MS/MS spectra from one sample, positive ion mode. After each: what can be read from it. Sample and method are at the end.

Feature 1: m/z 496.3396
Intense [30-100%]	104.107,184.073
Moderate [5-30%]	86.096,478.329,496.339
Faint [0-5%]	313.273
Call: LPC 16:0, C24H50NO7P, [M+H]+; lysophosphatidylcholine by its class-specific fragments. Elutes at 190 s. CE 30.
Assigned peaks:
- 86.096 C5H12N+
- 104.107 C5H14NO+
- 184.073 C5H15NO4P+
- 478.329 C24H49NO6P+ (loss of H2O)
- 496.339 C24H51NO7P+ (precursor)

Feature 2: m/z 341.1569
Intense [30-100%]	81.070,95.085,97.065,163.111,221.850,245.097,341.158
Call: Composition C15H26NaO7+; not identified further. Another ion of the same compound would help confirm this. Elutes at 191 s. CE 30.
Assigned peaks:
- 81.070 C6H9+
- 95.085 C7H11+
- 97.065 C6H9O+
- 163.111 C11H15O+
- 341.158 C15H26NaO7+ (precursor)

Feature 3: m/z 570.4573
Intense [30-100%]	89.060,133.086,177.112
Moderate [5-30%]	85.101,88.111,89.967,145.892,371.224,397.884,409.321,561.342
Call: C29H64NO9+; most likely C29H60O9 as [M+NH4]+. No structure assigned. Elutes at 185 s. CE 30.
Assigned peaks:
- 85.101 C6H13+
- 89.060 C4H9O2+
- 133.086 C6H13O3+
- 177.112 C8H17O4+
Candidates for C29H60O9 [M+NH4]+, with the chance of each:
- 0.26 CCCCCCCCCCCC(C)OCCOCCOCCOCCOCCOCCOCCOCCO
- 0.14 CCCCCCCCCCCCCOCCOCCOCCOCCOCCOCCOCCOCCO
- 0.04 CCCCCCCCCCC(CC)OCCOCCOCCOCCOCCOCCOCCOCCO (in silico)
- 0.03 CCCCCCC(CCCCCC)OCCOCCOCCOCCOCCOCCOCCOCCO (in silico)
- 0.53 not listed

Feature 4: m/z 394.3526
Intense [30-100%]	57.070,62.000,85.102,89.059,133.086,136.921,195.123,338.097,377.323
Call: C21H48NO5+; most likely C21H44O5 as [M+NH4]+. No structure assigned. Class: Organooxygen compounds. Elutes at 189 s. CE 30.
Assigned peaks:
- 57.070 C4H9+
- 85.102 C6H13+
- 195.123 C8H19O5+
Candidates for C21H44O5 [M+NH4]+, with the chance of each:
- 0.30 2-[2-[2-(2-tridecoxyethoxy)ethoxy]ethoxy]ethanol, CCCCCCCCCCCCCOCCOCCOCCOCCO
- 0.05 2-[2-[2-[2-(11-methyldodecoxy)ethoxy]ethoxy]ethoxy]ethanol, CC(C)CCCCCCCCCCOCCOCCOCCOCCO
- 0.65 not listed

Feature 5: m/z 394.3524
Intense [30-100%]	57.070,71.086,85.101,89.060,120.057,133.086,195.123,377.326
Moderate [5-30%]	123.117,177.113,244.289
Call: C21H48NO5+; most likely C21H44O5 as [M+NH4]+. No structure assigned. Elutes at 195 s. CE 30.
Assigned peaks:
- 57.070 C4H9+
- 71.086 C5H11+
- 85.101 C6H13+
- 123.117 C9H15+
- 195.123 C8H19O5+
- 377.326 C21H45O5+ (loss of NH3)
Candidates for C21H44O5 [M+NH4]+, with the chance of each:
- 0.30 2-[2-[2-(2-tridecoxyethoxy)ethoxy]ethoxy]ethanol, CCCCCCCCCCCCCOCCOCCOCCOCCO
- 0.05 2-[2-[2-[2-(11-methyldodecoxy)ethoxy]ethoxy]ethoxy]ethanol, CC(C)CCCCCCCCCCOCCOCCOCCOCCO
- 0.65 not listed

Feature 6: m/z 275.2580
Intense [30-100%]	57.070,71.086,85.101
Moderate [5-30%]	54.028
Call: C16H35O3+; most likely C16H34O3 as [M+H]+. No structure assigned. Elutes at 187 s. CE 30.
Assigned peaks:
- 57.070 C4H9+
- 71.086 C5H11+
- 85.101 C6H13+

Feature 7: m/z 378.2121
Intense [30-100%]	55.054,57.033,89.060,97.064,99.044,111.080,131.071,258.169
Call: Best ion formula, uncertain: C17H32NO8+. Elutes at 190 s. CE 30.
Assigned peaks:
- 55.054 C4H7+
- 57.033 C3H5O+
- 89.060 C4H9O2+
- 97.064 C6H9O+
- 99.044 C5H7O2+
- 111.080 C7H11O+
- 131.071 C6H11O3+
- 258.169 C13H24NO4+

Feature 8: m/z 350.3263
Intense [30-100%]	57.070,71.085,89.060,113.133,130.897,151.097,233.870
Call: C19H44NO4+; most likely C19H40O4 as [M+NH4]+. No structure assigned. Elutes at 196 s. CE 30.
Assigned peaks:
- 57.070 C4H9+
- 71.085 C5H11+
- 151.097 C6H15O4+
Candidates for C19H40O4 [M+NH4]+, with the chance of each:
- 0.46 2-[2-(2-tridecoxyethoxy)ethoxy]ethanol, CCCCCCCCCCCCCOCCOCCOCCO
- 0.07 2-[2-[2-(11-methyldodecoxy)ethoxy]ethoxy]ethanol, CC(C)CCCCCCCCCCOCCOCCOCCO
- 0.47 not listed

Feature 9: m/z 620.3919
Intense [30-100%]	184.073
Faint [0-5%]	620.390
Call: Composition C31H59NO9P+; not identified further. Elutes at 194 s. CE 30.
Assigned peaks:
- 184.073 C5H15NO4P+
- 620.390 C31H59NO9P+ (precursor)

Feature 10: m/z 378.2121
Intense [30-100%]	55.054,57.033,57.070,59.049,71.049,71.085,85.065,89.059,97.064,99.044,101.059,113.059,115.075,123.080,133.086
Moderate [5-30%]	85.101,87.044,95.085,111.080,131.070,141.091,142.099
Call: Best ion formula, uncertain: C17H32NO8+. Elutes at 196 s. CE 30.
Assigned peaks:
- 55.054 C4H7+
- 57.033 C3H5O+
- 57.070 C4H9+
- 59.049 C3H7O+
- 71.049 C4H7O+
- 71.085 C5H11+
- 85.065 C5H9O+
- 85.101 C6H13+
- 87.044 C4H7O2+
- 89.059 C4H9O2+
- 95.085 C7H11+
- 97.064 C6H9O+
- 99.044 C5H7O2+
- 101.059 C5H9O2+
- 111.080 C7H11O+
- 113.059 C6H9O2+
- 115.075 C6H11O2+
- 123.080 C8H11O+
- 131.070 C6H11O3+
- 133.086 C6H13O3+
- 141.091 C8H13O2+

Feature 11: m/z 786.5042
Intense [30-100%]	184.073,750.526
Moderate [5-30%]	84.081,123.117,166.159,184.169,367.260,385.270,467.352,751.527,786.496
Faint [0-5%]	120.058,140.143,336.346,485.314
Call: Precursor ion composition C45H73NO8P+; no structure assigned. Elutes at 196 s. CE 30.
Assigned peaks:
- 84.081 C5H10N+
- 123.117 C9H15+
- 140.143 C9H18N+
- 166.159 C11H20N+
- 184.073 C5H15NO4P+
- 184.169 C11H22NO+
- 367.260 C18H40O5P+
- 385.270 C18H42O6P+
- 467.352 C31H47O3+
- 786.496 C45H73NO8P+ (precursor)

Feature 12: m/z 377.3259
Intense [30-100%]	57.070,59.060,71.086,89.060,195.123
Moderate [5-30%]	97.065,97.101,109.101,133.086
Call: Composition C21H45O5+; not identified further. Class: Organooxygen compounds. Elutes at 196 s. CE 30.
Assigned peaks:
- 57.070 C4H9+
- 71.086 C5H11+
- 97.065 C6H9O+
- 97.101 C7H13+
- 109.101 C8H13+
- 195.123 C8H19O5+

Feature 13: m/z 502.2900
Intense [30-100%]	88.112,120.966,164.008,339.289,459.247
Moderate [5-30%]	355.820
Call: C23H46NNaO7P+; most likely C23H46NO7P as [M+Na]+. No structure assigned. Class: Glycerophospholipids. Elutes at 188 s. CE 30.
Assigned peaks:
- 88.112 C5H14N+
- 164.008 C2H8NNaO4P+
- 339.289 C21H39O3+
- 459.247 C21H41NaO7P+ (loss of C2H5N)

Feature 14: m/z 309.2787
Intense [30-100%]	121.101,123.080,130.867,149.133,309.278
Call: Composition C20H37O2+; not identified further. Elutes at 186 s. CE 30.
Assigned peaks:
- 121.101 C9H13+
- 123.080 C8H11O+
- 149.133 C11H17+
- 309.278 C20H37O2+ (precursor)
Candidates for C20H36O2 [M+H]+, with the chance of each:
- 0.26 Sclareol, C=CC(C)(O)CCC1C(C)(O)CCC2C(C)(C)CCCC21C
- 0.15 2-pentadecyl-2,3-dihydropyran-6-one, CCCCCCCCCCCCCCCC1CC=CC(=O)O1
- 0.15 [(Z)-non-6-enyl] undec-10-enoate, C=CCCCCCCCCC(=O)OCCCCCC=CCC
- 0.44 not listed

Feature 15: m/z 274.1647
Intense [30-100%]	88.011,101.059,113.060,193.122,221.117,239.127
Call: C13H24NO5+; most likely C13H20O5 as [M+NH4]+. No structure assigned. Elutes at 195 s. CE 30.
Assigned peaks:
- 101.059 C5H9O2+
- 113.060 C6H9O2+
- 193.122 C12H17O2+ (loss of CH7NO3)
- 221.117 C13H17O3+ (loss of 2 H2O + NH3)
- 239.127 C13H19O4+ (loss of H2O + NH3)

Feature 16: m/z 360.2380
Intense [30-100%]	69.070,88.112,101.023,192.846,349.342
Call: Composition C18H34NO6+; not identified further. Elutes at 187 s. CE 30.
Assigned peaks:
- 69.070 C5H9+
- 101.023 C4H5O3+

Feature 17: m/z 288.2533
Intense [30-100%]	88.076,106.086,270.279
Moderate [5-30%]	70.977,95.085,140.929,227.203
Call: Lauryl diethanolamide, CCCCCCCCCCCC(=O)N(CCO)CCO or a close isomer (C16H33NO3, [M+H]+). Elutes at 191 s. CE 30.
Assigned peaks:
- 88.076 C4H10NO+
- 95.085 C7H11+
- 106.086 C4H12NO2+
Candidates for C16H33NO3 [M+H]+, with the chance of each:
- 0.15 Lauryl diethanolamide, CCCCCCCCCCCC(=O)N(CCO)CCO
- 0.85 not listed

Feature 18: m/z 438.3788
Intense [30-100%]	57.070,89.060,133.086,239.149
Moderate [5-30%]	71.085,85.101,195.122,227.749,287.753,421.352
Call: C23H52NO6+; most likely C23H48O6 as [M+NH4]+. No structure assigned. Class: Organooxygen compounds. Elutes at 188 s. CE 30.
Assigned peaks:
- 57.070 C4H9+
- 71.085 C5H11+
- 85.101 C6H13+
- 195.122 C8H19O5+
- 239.149 C10H23O6+
- 421.352 C23H49O6+ (loss of NH3)
Candidates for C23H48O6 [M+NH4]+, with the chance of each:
- 0.30 2-[2-[2-[2-(2-tridecoxyethoxy)ethoxy]ethoxy]ethoxy]ethanol, CCCCCCCCCCCCCOCCOCCOCCOCCOCCO
- 0.70 not listed

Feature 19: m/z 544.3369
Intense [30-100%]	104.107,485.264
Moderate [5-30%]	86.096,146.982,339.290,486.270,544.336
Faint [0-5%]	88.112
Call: LPC 18:1, C26H52NO7P, [M+Na]+ (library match). Elutes at 192 s. CE 30.
Assigned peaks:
- 86.096 C5H12N+
- 104.107 C5H14NO+
- 146.982 C2H5NaO4P+
- 485.264 C23H43NaO7P+ (loss of C3H9N)
- 544.336 C26H52NNaO7P+ (precursor)

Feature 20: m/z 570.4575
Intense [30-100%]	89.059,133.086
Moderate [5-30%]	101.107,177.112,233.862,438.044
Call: C29H64NO9+; most likely C29H60O9 as [M+NH4]+. No structure assigned. Class: Organooxygen compounds. Elutes at 192 s. CE 30.
Assigned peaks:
- 89.059 C4H9O2+
- 133.086 C6H13O3+
- 177.112 C8H17O4+
Candidates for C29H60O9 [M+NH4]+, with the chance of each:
- 0.26 CCCCCCCCCCCC(C)OCCOCCOCCOCCOCCOCCOCCOCCO
- 0.14 CCCCCCCCCCCCCOCCOCCOCCOCCOCCOCCOCCOCCO
- 0.04 CCCCCCCCCCC(CC)OCCOCCOCCOCCOCCOCCOCCOCCO (in silico)
- 0.03 CCCCCCC(CCCCCC)OCCOCCOCCOCCOCCOCCOCCOCCO (in silico)
- 0.53 not listed

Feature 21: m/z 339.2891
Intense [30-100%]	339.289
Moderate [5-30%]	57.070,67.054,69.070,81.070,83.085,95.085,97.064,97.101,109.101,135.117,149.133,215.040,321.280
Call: Composition C21H39O3+; not identified further. May be an in-source fragment. Elutes at 197 s. CE 30.
Assigned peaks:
- 57.070 C4H9+
- 67.054 C5H7+
- 69.070 C5H9+
- 81.070 C6H9+
- 83.085 C6H11+
- 95.085 C7H11+
- 97.064 C6H9O+
- 97.101 C7H13+
- 109.101 C8H13+
- 135.117 C10H15+
- 149.133 C11H17+
- 339.289 C21H39O3+ (precursor)

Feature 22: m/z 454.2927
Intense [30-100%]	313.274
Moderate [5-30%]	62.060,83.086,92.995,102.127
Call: Level 3: LPE 16:0 | C21H44NO7P | [M+H]+. Elutes at 190 s. CE 30.
Assigned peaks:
- 62.060 C2H8NO+
- 83.086 C6H11+
- 102.127 C6H16N+

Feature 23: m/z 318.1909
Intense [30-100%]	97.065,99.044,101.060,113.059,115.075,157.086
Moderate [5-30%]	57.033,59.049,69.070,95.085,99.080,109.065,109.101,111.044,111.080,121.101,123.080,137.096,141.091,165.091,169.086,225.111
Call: Composition C15H28NO6+; not identified further. Elutes at 193 s. CE 30.
Assigned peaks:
- 57.033 C3H5O+
- 59.049 C3H7O+
- 69.070 C5H9+
- 95.085 C7H11+
- 97.065 C6H9O+
- 99.044 C5H7O2+
- 99.080 C6H11O+
- 101.060 C5H9O2+
- 109.065 C7H9O+
- 109.101 C8H13+
- 111.044 C6H7O2+
- 111.080 C7H11O+
- 113.059 C6H9O2+
- 115.075 C6H11O2+
- 121.101 C9H13+
- 123.080 C8H11O+
- 137.096 C9H13O+
- 141.091 C8H13O2+
- 157.086 C8H13O3+
- 165.091 C10H13O2+
- 169.086 C9H13O3+
- 225.111 C12H17O4+ (loss of C3H11NO2)

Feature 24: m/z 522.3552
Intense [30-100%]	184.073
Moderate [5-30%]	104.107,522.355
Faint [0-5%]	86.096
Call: LPC 18:1, C26H52NO7P, [M+H]+; lysophosphatidylcholine by its class-specific fragments. Elutes at 188 s. CE 30.
Assigned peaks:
- 104.107 C5H14NO+
- 184.073 C5H15NO4P+
- 522.355 C26H53NO7P+ (precursor)

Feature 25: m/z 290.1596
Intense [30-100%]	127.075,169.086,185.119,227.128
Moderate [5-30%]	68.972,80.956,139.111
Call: C13H24NO6+; most likely C13H20O6 as [M+NH4]+. No structure assigned. Elutes at 195 s. CE 30.
Assigned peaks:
- 127.075 C7H11O2+
- 139.111 C9H15O+
- 169.086 C9H13O3+
- 227.128 C12H19O4+ (loss of CH5NO2)

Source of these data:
Acquired on: Thermo Orbitrap ID-X Tribrid
Method: positive mode lipidomics, C18
Run type: pooled QC
Sample: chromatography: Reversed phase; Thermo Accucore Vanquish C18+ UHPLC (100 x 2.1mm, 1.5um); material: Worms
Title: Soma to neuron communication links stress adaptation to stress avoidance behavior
